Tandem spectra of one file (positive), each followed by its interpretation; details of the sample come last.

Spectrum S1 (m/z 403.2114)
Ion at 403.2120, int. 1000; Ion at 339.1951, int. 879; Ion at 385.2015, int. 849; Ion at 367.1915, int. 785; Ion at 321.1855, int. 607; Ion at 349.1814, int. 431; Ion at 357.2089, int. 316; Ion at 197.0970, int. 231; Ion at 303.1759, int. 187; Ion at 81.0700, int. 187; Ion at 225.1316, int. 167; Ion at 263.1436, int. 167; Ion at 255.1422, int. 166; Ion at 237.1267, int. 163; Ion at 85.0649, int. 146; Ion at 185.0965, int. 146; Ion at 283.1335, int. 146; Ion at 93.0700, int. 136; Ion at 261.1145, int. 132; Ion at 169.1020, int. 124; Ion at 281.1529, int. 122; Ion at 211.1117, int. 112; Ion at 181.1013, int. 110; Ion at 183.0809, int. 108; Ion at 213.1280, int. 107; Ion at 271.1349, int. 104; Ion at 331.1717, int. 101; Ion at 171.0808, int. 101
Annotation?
Composition C23H31O6+; not identified further. RT 11.4 min. CE 32.
Peak formulas, by exact mass: 81.0700 C6H9+ | 85.0649 C5H9O+ | 93.0700 C7H9+ | 169.1020 C13H13+ | 171.0808 C12H11O+ | 181.1013 C14H13+ | 183.0809 C13H11O+ | 185.0965 C13H13O+ | 197.0970 C14H13O+ | 211.1117 C15H15O+ | 213.1280 C15H17O+ | 237.1267 C17H17O+ | 281.1529 C19H21O2+ | 283.1335 C18H19O3+ | 321.1855 C22H25O2+ (CH6O4 lost) | 339.1951 C22H27O3+ (CH2O2 + H2O lost) | 367.1915 C23H27O4+ (2 H2O lost) | 385.2015 C23H29O5+ (H2O lost) | 403.2120 C23H31O6+ precursor

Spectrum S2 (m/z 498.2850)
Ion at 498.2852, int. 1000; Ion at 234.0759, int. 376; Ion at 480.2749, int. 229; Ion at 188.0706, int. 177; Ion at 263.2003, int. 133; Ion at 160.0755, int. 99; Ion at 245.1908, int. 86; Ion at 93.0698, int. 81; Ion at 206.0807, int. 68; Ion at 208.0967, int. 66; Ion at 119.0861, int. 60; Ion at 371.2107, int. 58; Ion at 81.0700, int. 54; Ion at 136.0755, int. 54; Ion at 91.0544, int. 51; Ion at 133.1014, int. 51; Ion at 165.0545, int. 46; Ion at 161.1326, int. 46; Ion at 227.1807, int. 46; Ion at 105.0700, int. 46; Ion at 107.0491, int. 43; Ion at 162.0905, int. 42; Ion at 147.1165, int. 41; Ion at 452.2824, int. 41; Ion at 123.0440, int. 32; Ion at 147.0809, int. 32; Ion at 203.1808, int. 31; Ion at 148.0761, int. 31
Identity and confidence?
Ion formula probably C29H40NO6+. RT 11.4 min. CE 32.
Peak formulas, by exact mass: 81.0700 C6H9+ | 91.0544 C7H7+ | 93.0698 C7H9+ | 105.0700 C8H9+ | 107.0491 C7H7O+ | 119.0861 C9H11+ | 123.0440 C7H7O2+ | 133.1014 C10H13+ | 136.0755 C8H10NO+ | 147.0809 C10H11O+ | 147.1165 C11H15+ | 148.0761 C9H10NO+ | 160.0755 C10H10NO+ | 161.1326 C12H17+ | 162.0905 C10H12NO+ | 165.0545 C9H9O3+ | 188.0706 C11H10NO2+ | 206.0807 C11H12NO3+ | 208.0967 C11H14NO3+ | 234.0759 C12H12NO4+ | 245.1908 C17H25O+ | 263.2003 C17H27O2+ | 371.2107 C22H29NO4+• | 480.2749 C29H38NO5+ (H2O lost) | 498.2852 C29H40NO6+ precursor

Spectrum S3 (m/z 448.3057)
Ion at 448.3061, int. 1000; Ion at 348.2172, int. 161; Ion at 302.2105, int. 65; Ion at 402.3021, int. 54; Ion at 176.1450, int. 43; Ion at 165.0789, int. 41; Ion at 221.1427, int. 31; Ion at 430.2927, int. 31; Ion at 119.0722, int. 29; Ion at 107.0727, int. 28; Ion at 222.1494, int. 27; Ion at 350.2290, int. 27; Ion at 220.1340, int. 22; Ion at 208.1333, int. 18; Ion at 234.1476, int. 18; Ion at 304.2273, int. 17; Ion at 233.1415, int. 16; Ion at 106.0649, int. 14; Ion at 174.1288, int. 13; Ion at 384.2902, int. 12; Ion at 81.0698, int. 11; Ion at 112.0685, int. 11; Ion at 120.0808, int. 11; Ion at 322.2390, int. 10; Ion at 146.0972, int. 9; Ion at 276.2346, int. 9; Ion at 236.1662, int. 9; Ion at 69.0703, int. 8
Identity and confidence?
Composition C26H42NO5+; not identified further. RT 11.4 min. CE 32.
Peak formulas, by exact mass: 69.0703 C5H9+ | 81.0698 C6H9+ | 106.0649 C7H8N+ | 107.0727 C7H9N+• | 119.0722 C8H9N+• | 120.0808 C8H10N+ | 146.0972 C10H12N+ | 165.0789 C9H11NO2+• | 174.1288 C12H16N+ | 208.1333 C12H18NO2+ | 220.1340 C13H18NO2+ | 222.1494 C13H20NO2+ | 304.2273 C19H30NO2+ | 322.2390 C19H32NO3+ | 348.2172 C20H30NO4+ | 384.2902 C25H38NO2+ (CH2O2 + H2O lost) | 402.3021 C25H40NO3+ (CH2O2 lost) | 448.3061 C26H42NO5+ precursor

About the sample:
Organism: Homo sapiens
Instrument: Thermo Q Exactive HF-X Orbitrap
Study design: Pilot study testing the feasibility of untargeted metabolomics on human seminal plasma from a cohort on environmental effects on sperm and development. Samples are grouped by semen quality and live birth outcome, alongside NIST plasma reference material and pooled QC samples.
Preparation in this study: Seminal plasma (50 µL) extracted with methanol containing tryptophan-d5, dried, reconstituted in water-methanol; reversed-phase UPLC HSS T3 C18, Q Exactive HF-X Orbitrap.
Clinical group: normal semen quality
Material: seminal plasma
Birth outcome: Live birth
Data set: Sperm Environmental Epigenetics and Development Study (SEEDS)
